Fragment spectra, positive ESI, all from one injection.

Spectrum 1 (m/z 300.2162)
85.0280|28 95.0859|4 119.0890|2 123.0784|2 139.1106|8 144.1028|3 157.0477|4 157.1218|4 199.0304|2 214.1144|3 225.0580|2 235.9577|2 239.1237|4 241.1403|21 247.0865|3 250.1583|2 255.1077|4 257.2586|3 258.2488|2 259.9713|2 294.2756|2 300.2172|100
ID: Composition C16H30NO4+; not identified further. Class: Fatty Acyls. Estimated probability 0.93. Observed at 4.5 min.
Peaks: m/z 300.2172 C16H30NO4+ (precursor) | m/z 157.1218 C9H17O2+ | m/z 139.1106 C9H15O+ | m/z 95.0859 C7H11+ | m/z 85.0280 C4H5O2+

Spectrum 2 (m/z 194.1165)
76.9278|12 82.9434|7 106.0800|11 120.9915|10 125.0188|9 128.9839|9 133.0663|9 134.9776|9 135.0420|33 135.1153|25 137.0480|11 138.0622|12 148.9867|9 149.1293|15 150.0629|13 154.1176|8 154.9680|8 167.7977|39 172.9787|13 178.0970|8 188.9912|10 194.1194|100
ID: No confident match or formula. Observed at 4.5 min.

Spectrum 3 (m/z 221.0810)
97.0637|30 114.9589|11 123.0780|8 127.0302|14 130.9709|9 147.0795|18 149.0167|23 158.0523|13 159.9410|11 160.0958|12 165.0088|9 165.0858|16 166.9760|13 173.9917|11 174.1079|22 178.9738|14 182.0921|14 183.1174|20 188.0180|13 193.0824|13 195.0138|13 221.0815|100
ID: No annotation. Observed at 4.6 min.

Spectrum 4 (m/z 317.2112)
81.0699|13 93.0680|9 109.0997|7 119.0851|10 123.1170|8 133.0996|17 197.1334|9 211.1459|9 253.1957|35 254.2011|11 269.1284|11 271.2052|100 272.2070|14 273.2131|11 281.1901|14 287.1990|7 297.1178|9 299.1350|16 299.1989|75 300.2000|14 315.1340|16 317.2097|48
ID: Composition C20H29O3+; not identified further. Estimated probability 1.00. Observed at 4.8 min.
Peaks: m/z 317.2097 C20H29O3+ (precursor) | m/z 299.1989 C20H27O2+ | m/z 287.1990 C19H27O2+ | m/z 281.1901 C20H25O+ | m/z 271.2052 C19H27O+ | m/z 123.1170 C9H15+ | m/z 119.0851 C9H11+ | m/z 81.0699 C6H9+

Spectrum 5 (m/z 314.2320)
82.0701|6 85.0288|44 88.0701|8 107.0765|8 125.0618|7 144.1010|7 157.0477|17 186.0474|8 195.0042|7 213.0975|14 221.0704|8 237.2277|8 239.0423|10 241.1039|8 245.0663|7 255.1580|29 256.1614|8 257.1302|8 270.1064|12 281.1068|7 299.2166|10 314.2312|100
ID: Fragments are those of a acylcarnitine. Mass fits CAR 10:1, C17H31NO4, as [M+H]+. Observed at 4.9 min.
Peaks: m/z 314.2312 C17H32NO4+ (precursor) | m/z 255.1580 C14H23O4+ | m/z 144.1010 C7H14NO2+ | m/z 85.0288 C4H5O2+

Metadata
Organism: Homo sapiens
MS platform: maXis 4G
Preparation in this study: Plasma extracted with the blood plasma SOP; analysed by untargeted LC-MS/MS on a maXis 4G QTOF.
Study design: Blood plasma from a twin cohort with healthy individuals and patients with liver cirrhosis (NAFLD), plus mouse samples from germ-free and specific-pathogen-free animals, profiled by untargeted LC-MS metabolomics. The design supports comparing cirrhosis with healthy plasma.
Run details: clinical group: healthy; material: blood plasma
Study: Nobel twin study blood plasma
